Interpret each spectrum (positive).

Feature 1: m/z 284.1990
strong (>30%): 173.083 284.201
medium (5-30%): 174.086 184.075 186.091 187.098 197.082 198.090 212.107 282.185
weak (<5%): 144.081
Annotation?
Level 3: related to the [M+H]+ ion of HMHQ, CCCCCCCc1nc2ccccc2c(O)c1C, with +C2H2 (+26.0157 Da). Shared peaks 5, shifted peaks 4. Formula C19H25NO, [M+H]+. Most simply C2H2 more (two carbons and a double bond), position undetermined. Treat the relationship as a lead only. Retention time: 15.6 min.
Peak assignments: 284.201: C19H26NO+ (precursor); 212.107: C14H14NO+ loss of C5H12; 198.090: C13H12NO+ loss of C6H14; 187.098: C12H13NO+•; 186.091: C12H12NO+ loss of C7H14; 184.075: C12H10NO+ loss of C7H16; 173.083: C11H11NO+•; 144.081: C10H10N+ loss of C9H16O

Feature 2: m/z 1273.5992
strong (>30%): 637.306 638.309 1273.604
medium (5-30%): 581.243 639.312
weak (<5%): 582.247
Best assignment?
Unassigned. Retention time: 15.7 min.

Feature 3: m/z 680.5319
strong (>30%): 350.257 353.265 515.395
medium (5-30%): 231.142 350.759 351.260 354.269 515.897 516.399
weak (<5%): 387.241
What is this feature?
No confident match or formula. Retention time: 14.7 min.

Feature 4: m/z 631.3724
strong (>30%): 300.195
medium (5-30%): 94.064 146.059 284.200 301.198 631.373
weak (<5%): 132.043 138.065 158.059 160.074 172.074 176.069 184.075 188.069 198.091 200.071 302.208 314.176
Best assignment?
Unknown. Retention time: 15.9 min.

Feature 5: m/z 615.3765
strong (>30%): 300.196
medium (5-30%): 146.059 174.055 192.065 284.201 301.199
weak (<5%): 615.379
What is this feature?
Unknown. Retention time: 14.9 min.

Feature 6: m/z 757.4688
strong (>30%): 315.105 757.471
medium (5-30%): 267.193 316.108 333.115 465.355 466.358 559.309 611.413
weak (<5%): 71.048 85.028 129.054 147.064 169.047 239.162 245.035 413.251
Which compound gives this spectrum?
Ion C38H70NaO13+, likely [M+Na]+ of C38H70O13; structure open. Class: Fatty Acyls. Retention time: 15.8 min.
Chance of each structure for C38H70O13 [M+Na]+: CCCCCCCCCCCC(CC(=O)OC(CCCCCCCCC)CC(=O)O)OC1OC(C)C(O)C(O)C1OC1OC(C)C(O)C(O)C1O (in silico), p=21%; something else, p=79%
Peak assignments: 757.471: C38H70NaO13+ (precursor); 611.413: C34H59O9+ loss of C4H11NaO4; 559.309: C28H47O11+ loss of C10H23NaO2; 465.355: C28H49O5+; 413.251: C22H37O7+; 333.115: C14H21O9+; 267.193: C14H28NaO3+; 239.162: C14H23O3+; 169.047: C6H10NaO4+; 147.064: C6H11O4+; 129.054: C6H9O3+; 85.028: C4H5O2+; 71.048: C4H7O+

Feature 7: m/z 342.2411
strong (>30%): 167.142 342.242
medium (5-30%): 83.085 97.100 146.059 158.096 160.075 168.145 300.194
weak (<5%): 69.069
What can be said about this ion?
Ion C22H32NO2+, likely [M+H]+ of C22H31NO2; structure open. Retention time: 15.8 min.
Peak assignments: 342.242: C22H32NO2+ (precursor); 300.194: C19H26NO2+ loss of C3H6; 167.142: C11H19O+ loss of C11H13NO; 160.075: C10H10NO+ loss of C12H22O; 158.096: C11H12N+ loss of C11H20O2; 146.059: C9H8NO+ loss of C13H24O; 97.100: C7H13+; 83.085: C6H11+; 69.069: C5H9+

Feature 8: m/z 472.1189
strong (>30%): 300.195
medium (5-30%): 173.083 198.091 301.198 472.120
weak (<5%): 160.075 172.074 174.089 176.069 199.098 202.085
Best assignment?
No annotation. Retention time: 15.2 min.

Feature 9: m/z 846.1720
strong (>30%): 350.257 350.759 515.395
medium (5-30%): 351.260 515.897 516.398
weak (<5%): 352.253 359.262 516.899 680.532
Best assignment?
Unassigned. Retention time: 14.7 min.

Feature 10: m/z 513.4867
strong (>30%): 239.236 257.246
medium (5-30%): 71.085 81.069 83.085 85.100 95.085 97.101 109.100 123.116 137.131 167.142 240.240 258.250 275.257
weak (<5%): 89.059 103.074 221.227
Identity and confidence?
The ion is C32H65O4+. Class: Fatty Acyls. Retention time: 15.8 min.
Peak assignments: 275.257: C16H35O3+; 257.246: C16H33O2+; 239.236: C16H31O+; 167.142: C11H19O+; 123.116: C9H15+; 109.100: C8H13+; 97.101: C7H13+; 95.085: C7H11+; 85.100: C6H13+; 83.085: C6H11+; 81.069: C6H9+; 71.085: C5H11+

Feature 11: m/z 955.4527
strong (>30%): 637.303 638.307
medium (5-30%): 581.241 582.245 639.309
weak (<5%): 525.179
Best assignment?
No confident match or formula. Retention time: 15.8 min.

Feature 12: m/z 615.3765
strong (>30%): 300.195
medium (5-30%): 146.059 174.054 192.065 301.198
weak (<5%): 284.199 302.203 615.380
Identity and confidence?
Not annotated. Retention time: 14.9 min.

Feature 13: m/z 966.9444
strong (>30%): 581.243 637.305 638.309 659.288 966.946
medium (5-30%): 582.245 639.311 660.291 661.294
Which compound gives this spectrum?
No confident match or formula. Retention time: 15.8 min.

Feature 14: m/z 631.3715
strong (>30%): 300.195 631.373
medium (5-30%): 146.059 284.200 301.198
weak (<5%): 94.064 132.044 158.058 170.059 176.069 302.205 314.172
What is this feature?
No annotation. Retention time: 15.9 min.

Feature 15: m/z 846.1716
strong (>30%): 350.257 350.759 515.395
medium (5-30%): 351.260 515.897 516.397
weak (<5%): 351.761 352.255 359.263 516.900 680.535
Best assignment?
Unknown. Retention time: 14.7 min.

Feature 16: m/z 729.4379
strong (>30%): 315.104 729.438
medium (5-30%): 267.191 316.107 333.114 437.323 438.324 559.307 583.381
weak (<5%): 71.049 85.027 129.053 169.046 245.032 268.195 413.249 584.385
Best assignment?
Ion C36H66NaO13+, likely [M+Na]+ of C36H66O13; structure open. Class: Fatty Acyls. Retention time: 14.5 min.
Chance of each structure for C36H66O13 [M+Na]+: CCCCCCCCCCCC(CC(=O)OC(CCCCCCC)CC(=O)O)OC1OC(C)C(O)C(O)C1OC1OC(C)C(O)C(O)C1O (in silico), p=19%; something else, p=81%
Peak assignments: 729.438: C36H66NaO13+ (precursor); 413.249: C20H38NaO7+; 333.114: C12H22NaO9+; 315.104: C12H20NaO8+; 267.191: C14H28NaO3+; 169.046: C6H10NaO4+; 129.053: C6H9O3+; 85.027: C4H5O2+; 71.049: C4H7O+

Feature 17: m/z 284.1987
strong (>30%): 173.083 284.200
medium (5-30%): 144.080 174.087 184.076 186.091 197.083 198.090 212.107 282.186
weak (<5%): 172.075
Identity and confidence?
The ion is C19H26NO+. Class: Quinolines and derivatives. Retention time: 15.6 min.
Peak assignments: 284.200: C19H26NO+ (precursor); 212.107: C14H14NO+ loss of C5H12; 198.090: C13H12NO+ loss of C6H14; 186.091: C12H12NO+ loss of C7H14; 173.083: C11H11NO+•; 172.075: C11H10NO+ loss of C8H16; 144.080: C10H10N+ loss of C9H16O

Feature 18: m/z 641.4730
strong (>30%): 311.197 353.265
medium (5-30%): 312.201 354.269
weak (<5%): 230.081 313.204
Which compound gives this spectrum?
No annotation. Retention time: 14.6 min.

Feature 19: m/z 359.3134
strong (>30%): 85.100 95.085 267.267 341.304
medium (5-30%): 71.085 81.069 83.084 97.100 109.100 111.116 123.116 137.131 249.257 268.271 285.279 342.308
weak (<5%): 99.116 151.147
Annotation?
MG 18:0, C21H42O4, [M+H]+ (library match). (monoacylglycerol). Retention time: 16.2 min.
Peak assignments: 341.304: C21H41O3+ loss of H2O; 267.267: C18H35O+ loss of C3H8O3; 249.257: C18H33+ loss of C3H10O4; 151.147: C11H19+; 137.131: C10H17+; 123.116: C9H15+; 111.116: C8H15+; 109.100: C8H13+; 99.116: C7H15+; 97.100: C7H13+; 95.085: C7H11+; 85.100: C6H13+; 83.084: C6H11+; 81.069: C6H9+; 71.085: C5H11+

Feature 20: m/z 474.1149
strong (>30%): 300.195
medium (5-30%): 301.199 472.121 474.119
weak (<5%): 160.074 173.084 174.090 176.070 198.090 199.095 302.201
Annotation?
Unassigned. Retention time: 15.1 min.

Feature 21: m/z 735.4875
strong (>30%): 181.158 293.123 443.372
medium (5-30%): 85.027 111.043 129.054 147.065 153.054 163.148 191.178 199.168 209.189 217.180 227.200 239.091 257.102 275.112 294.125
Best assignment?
Ion C38H71O13+, likely [M+H]+ of C38H70O13; structure open. Class: Fatty Acyls. Retention time: 15.8 min.
Chance of each structure for C38H70O13 [M+H]+: CCCCCCCCCCCC(CC(=O)OC(CCCCCCCCC)CC(=O)O)OC1OC(C)C(O)C(O)C1OC1OC(C)C(O)C(O)C1O (in silico), p=12%; CCCCCCCCCCCC(CC(=O)O)OC(=O)CC(CCCCCCCCC)OC1OC(C)C(O)C(O)C1OC1OC(C)C(O)C(O)C1O (in silico), p=6%; something else, p=82%
Peak assignments: 443.372: C26H51O5+; 293.123: C12H21O8+; 275.112: C12H19O7+; 239.091: C12H15O5+; 227.200: C14H27O2+; 217.180: C12H25O3+; 209.189: C14H25O+; 199.168: C12H23O2+; 191.178: C14H23+; 181.158: C12H21O+; 163.148: C12H19+; 153.054: C8H9O3+; 147.065: C6H11O4+; 129.054: C6H9O3+; 111.043: C6H7O2+; 85.027: C4H5O2+

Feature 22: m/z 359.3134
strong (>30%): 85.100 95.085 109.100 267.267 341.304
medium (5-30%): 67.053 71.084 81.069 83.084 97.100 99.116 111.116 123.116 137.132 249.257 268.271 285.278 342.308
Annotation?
MG 18:0, C21H42O4, [M+H]+ (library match). Branching and the place of the chain on the backbone are not determined. Class: monoacylglycerol. Retention time: 16.2 min.
Peak assignments: 341.304: C21H41O3+ loss of H2O; 285.278: C18H37O2+ loss of C3H6O2; 267.267: C18H35O+ loss of C3H8O3; 249.257: C18H33+ loss of C3H10O4; 137.132: C10H17+; 123.116: C9H15+; 111.116: C8H15+; 109.100: C8H13+; 99.116: C7H15+; 97.100: C7H13+; 95.085: C7H11+; 85.100: C6H13+; 83.084: C6H11+; 81.069: C6H9+; 71.084: C5H11+; 67.053: C5H7+

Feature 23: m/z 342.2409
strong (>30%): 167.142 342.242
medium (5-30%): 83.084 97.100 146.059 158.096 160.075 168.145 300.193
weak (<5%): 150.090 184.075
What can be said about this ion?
Ion C22H32NO2+, likely [M+H]+ of C22H31NO2; structure open. Retention time: 15.8 min.
Peak assignments: 342.242: C22H32NO2+ (precursor); 300.193: C19H26NO2+ loss of C3H6; 184.075: C12H10NO+ loss of C10H22O; 167.142: C11H19O+ loss of C11H13NO; 160.075: C10H10NO+ loss of C12H22O; 158.096: C11H12N+ loss of C11H20O2; 150.090: C9H12NO+ loss of C13H20O; 146.059: C9H8NO+ loss of C13H24O; 97.100: C7H13+; 83.084: C6H11+

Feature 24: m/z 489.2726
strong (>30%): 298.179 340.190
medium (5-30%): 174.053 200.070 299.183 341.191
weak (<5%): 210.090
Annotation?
No annotation. Retention time: 14.8 min.

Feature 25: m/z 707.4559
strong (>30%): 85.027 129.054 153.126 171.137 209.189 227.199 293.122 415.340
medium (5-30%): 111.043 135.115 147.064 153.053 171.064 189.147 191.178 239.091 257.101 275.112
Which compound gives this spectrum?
Ion C36H67O13+, likely [M+H]+ of C36H66O13; structure open. Class: Fatty Acyls. Retention time: 14.5 min.
Chance of each structure for C36H66O13 [M+H]+: CCCCCCCCCCCC(CC(=O)OC(CCCCCCC)CC(=O)O)OC1OC(C)C(O)C(O)C1OC1OC(C)C(O)C(O)C1O (in silico), p=9%; CCCCCCCCCCCC(CC(=O)O)OC(=O)CC(CCCCCCC)OC1OC(C)C(O)C(O)C1OC1OC(C)C(O)C(O)C1O (in silico), p=5%; something else, p=86%
Peak assignments: 415.340: C24H47O5+; 293.122: C12H21O8+; 275.112: C12H19O7+; 257.101: C12H17O6+; 239.091: C12H15O5+; 227.199: C14H27O2+; 209.189: C14H25O+; 191.178: C14H23+; 189.147: C10H21O3+; 171.137: C10H19O2+; 171.064: C8H11O4+; 153.126: C10H17O+; 153.053: C8H9O3+; 147.064: C6H11O4+; 135.115: C10H15+; 129.054: C6H9O3+; 111.043: C6H7O2+; 85.027: C4H5O2+

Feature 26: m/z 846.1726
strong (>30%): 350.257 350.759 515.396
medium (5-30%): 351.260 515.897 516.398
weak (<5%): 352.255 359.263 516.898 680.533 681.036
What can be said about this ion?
Unassigned. Retention time: 14.7 min.

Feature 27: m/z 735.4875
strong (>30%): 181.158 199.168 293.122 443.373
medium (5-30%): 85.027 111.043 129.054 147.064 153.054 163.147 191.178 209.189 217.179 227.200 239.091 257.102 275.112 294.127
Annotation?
Ion C38H71O13+, likely [M+H]+ of C38H70O13; structure open. Class: Fatty Acyls. Retention time: 15.8 min.
Chance of each structure for C38H70O13 [M+H]+: CCCCCCCCCCCC(CC(=O)OC(CCCCCCCCC)CC(=O)O)OC1OC(C)C(O)C(O)C1OC1OC(C)C(O)C(O)C1O (in silico), p=12%; CCCCCCCCCCCC(CC(=O)O)OC(=O)CC(CCCCCCCCC)OC1OC(C)C(O)C(O)C1OC1OC(C)C(O)C(O)C1O (in silico), p=6%; something else, p=82%
Peak assignments: 293.122: C12H21O8+; 275.112: C12H19O7+; 257.102: C12H17O6+; 239.091: C12H15O5+; 227.200: C14H27O2+; 217.179: C12H25O3+; 209.189: C14H25O+; 199.168: C12H23O2+; 191.178: C14H23+; 181.158: C12H21O+; 163.147: C12H19+; 153.054: C8H9O3+; 147.064: C6H11O4+; 129.054: C6H9O3+; 111.043: C6H7O2+; 85.027: C4H5O2+

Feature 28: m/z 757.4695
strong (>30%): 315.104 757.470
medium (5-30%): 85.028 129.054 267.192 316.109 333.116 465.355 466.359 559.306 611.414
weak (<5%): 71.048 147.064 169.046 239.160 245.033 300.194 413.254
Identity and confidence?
Ion C38H70NaO13+, likely [M+Na]+ of C38H70O13; structure open. Class: Fatty Acyls. Retention time: 15.8 min.
Chance of each structure for C38H70O13 [M+Na]+: CCCCCCCCCCCC(CC(=O)OC(CCCCCCCCC)CC(=O)O)OC1OC(C)C(O)C(O)C1OC1OC(C)C(O)C(O)C1O (in silico), p=21%; something else, p=79%
Peak assignments: 757.470: C38H70NaO13+ (precursor); 611.414: C34H59O9+ loss of C4H11NaO4; 333.116: C14H21O9+; 315.104: C12H20NaO8+; 267.192: C14H28NaO3+; 239.160: C12H24NaO3+; 169.046: C6H10NaO4+; 147.064: C6H11O4+; 129.054: C6H9O3+; 85.028: C4H5O2+; 71.048: C4H7O+

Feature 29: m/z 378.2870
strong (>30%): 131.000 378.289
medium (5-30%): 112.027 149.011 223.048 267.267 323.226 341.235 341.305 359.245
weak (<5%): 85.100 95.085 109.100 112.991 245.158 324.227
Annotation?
Not annotated. Retention time: 16.2 min.

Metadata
Organism: Burkholderia
Instrument: impact
Preparation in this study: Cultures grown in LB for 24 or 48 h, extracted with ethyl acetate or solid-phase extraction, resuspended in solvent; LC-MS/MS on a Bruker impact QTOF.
Sample metadata: medium: LB; time: 48 h; extract: ethyl acetate; strain: Burkholderia thailandensis E264
Project: Burkholderia trimethoprim LB
